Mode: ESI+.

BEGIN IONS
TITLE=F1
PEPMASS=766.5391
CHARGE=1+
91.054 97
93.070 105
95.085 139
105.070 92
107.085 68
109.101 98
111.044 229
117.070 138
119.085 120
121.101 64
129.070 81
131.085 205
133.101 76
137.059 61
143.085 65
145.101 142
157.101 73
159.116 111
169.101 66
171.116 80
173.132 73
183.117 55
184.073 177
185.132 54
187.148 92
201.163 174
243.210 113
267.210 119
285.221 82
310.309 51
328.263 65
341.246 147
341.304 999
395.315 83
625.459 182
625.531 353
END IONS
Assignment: Assigned ions: 341.304 C21H41O3+, 184.073 C5H15NO4P+, 131.085 C10H11+. Level 3: C43H76NO8P | [M+H]+ | PE 38:5 or isomer. Only the total of carbons and double bonds is known. tR 46.5 min.

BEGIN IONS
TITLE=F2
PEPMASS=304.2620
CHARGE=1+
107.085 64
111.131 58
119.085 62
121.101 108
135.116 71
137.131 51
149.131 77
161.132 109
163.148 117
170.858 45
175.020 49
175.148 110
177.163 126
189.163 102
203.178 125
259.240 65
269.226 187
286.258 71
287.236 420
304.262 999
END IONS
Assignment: Fragment formulas: 287.236 C20H31O+, 269.226 C20H29+, 177.163 C13H21+, 175.148 C13H19+, 163.148 C12H19+, 161.132 C12H17+. The ion is C20H34NO+. Likely class: Fatty Acyls. Confidence 1.00. tR 20.7 min.

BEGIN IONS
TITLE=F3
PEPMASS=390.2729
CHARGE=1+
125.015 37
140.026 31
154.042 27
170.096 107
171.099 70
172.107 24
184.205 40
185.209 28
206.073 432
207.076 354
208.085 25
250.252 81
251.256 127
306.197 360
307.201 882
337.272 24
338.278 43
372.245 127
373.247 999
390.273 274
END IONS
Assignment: C22H36N3O3+ fits the precursor and fragments; [M+H]+ of C22H35N3O3. Structure not assigned. tR 30.5 min.

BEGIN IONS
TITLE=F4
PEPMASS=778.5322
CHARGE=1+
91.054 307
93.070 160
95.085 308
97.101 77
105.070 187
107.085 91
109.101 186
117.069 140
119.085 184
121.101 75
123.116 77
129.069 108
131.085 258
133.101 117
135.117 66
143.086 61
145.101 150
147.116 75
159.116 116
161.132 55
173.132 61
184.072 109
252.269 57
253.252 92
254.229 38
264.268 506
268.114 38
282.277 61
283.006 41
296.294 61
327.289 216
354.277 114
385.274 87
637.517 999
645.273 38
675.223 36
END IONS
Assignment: The ion is C44H77NO8P+. Likely class: Glycerophospholipids. Confidence 0.97. tR 54.0 min.

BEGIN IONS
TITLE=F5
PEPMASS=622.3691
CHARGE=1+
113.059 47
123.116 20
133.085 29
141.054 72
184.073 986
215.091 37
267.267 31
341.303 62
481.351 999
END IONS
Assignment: The ion is C30H57NO10P+. Confidence 0.99. tR 24.5 min.

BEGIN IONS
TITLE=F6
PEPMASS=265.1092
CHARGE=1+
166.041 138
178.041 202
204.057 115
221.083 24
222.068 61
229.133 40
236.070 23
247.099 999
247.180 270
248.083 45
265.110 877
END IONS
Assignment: Tentative composition C14H18ClN2O+. Confidence 0.82. tR 4.4 min.

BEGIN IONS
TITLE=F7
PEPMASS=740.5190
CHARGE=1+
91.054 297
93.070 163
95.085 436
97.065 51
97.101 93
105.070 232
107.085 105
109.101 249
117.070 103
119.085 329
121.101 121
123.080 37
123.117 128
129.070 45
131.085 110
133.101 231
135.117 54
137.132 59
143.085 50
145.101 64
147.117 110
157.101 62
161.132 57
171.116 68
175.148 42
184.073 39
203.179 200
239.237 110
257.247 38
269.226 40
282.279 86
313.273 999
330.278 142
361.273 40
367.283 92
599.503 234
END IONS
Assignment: [M+H]+ of PE 36:4, C41H74NO8P. Confidence 0.98. tR 52.7 min.

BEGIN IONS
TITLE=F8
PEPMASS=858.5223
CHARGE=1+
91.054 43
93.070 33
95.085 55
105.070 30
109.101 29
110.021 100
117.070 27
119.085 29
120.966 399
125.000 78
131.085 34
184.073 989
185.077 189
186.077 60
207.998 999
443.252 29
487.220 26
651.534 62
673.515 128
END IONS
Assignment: Fragment formulas: 207.998 C3H8NNaO6P+, 110.021 C3H5NNaO2+, 95.085 C7H11+, 91.054 C7H7+. The ion is C46H78NNaO10P+. Confidence 0.98. tR 49.3 min.

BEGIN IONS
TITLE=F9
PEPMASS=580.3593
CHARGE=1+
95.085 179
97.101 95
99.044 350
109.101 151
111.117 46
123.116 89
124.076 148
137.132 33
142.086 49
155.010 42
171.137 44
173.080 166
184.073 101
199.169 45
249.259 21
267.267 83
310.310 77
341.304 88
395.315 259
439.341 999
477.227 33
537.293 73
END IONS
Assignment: The ion is C28H55NO9P+. Likely class: Glycerophospholipids. Confidence 0.99. tR 23.7 min.

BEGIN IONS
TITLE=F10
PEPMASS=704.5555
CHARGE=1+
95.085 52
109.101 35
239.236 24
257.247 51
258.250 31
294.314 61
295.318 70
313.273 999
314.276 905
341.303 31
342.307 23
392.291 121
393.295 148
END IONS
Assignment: Assigned ions: 392.291 C20H43NO4P+, 313.273 C19H37O3+, 294.314 C20H40N+, 95.085 C7H11+. [M+H]+ of PE O-34:1, C39H78NO7P. Confidence 0.95. tR 59.5 min.

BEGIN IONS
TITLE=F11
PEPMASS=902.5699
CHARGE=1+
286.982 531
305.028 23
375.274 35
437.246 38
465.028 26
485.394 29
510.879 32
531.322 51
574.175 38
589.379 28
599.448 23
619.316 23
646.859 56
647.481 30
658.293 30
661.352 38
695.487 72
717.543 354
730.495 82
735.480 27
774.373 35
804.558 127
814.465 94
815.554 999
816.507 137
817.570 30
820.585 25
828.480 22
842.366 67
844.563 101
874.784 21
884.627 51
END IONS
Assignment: The ion is C47H85NO13P+. Another ion of the same compound would help confirm this. Confidence 0.90. tR 45.0 min.

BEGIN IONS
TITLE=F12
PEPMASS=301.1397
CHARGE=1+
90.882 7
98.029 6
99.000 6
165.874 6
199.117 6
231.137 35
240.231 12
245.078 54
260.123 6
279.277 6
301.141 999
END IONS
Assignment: Ion C16H22NaO4+, likely [M+Na]+ of C16H22O4; structure open. Likely class: Benzene and substituted derivatives. Another ion of the same compound would help confirm this. Confidence 0.93. tR 13.6 min.

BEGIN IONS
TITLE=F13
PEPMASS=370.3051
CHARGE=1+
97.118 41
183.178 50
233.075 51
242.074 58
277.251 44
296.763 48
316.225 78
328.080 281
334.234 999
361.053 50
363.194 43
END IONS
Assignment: Unassigned. tR 7.1 min.

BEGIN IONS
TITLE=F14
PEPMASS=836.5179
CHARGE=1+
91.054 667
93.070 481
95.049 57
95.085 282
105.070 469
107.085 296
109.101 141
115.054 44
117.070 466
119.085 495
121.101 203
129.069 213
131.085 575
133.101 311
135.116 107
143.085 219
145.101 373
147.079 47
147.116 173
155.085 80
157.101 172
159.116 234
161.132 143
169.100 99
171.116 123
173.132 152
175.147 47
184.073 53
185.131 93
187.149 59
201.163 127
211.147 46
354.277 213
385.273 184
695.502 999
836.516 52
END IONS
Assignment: The ion is C49H75NO8P+. Likely class: Glycerophospholipids. Confidence 1.00. tR 47.7 min.

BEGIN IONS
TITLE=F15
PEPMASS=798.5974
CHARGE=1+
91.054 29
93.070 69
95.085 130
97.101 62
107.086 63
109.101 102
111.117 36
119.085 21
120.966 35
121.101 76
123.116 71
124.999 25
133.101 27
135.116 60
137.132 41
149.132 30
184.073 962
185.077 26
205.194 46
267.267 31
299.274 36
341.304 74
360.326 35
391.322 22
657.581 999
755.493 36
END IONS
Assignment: Assigned ions: 657.581 C43H77O4+, 184.073 C5H15NO4P+, 109.101 C8H13+, 95.085 C7H11+. The ion is C45H85NO8P+. Confidence 1.00. tR 59.9 min.

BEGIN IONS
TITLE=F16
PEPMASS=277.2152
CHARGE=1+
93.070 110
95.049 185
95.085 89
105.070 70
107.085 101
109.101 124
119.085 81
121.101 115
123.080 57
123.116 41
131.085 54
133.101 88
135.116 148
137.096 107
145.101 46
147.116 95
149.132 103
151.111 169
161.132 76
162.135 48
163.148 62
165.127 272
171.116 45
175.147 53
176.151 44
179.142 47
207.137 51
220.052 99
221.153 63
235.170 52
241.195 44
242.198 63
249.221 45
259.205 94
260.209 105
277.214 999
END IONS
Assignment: Assigned ions: 165.127 C11H17O+, 95.049 C6H7O+. The ion is C18H29O2+. Confidence 1.00. tR 6.9 min.

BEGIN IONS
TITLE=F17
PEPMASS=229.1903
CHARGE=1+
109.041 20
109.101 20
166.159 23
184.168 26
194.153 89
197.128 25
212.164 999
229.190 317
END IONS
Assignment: Fragment formulas: 212.164 C12H22NO2+, 194.153 C12H20NO+. The ion is C12H25N2O2+. Confidence 1.00. tR 4.2 min.
Candidates, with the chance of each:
Dodecanediamide, NC(=O)CCCCCCCCCCC(N)=O as [M+H]+, p=44%
2,9-dimethyldecanediamide, CC(CCCCCCC(C)C(N)=O)C(N)=O as [M+H]+, p=6%
azacyclotridecane-2,13-dione, O=C1CCCCCCCCCCC(=O)N1 as [M+NH4]+, p=4%
not listed, p=46%

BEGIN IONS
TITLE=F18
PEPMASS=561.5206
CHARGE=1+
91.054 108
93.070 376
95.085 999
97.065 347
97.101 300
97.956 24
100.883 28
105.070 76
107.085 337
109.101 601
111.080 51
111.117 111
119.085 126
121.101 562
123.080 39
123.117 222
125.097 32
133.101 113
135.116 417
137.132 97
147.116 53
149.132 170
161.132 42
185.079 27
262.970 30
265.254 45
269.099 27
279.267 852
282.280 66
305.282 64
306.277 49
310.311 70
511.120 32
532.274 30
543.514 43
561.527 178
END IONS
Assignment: Tentative composition C37H69O3+. Confidence 0.87. tR 57.3 min.

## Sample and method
Organism or sample type: Mus musculus
MS platform: LTQ Orbitrap Velos
Extract: MPLEx chloroform/methanol, lipid phase
Treatment: wild-type West Nile virus
Material: brain cortex
Time: 1 days
Strain: C57BL/6J
Method: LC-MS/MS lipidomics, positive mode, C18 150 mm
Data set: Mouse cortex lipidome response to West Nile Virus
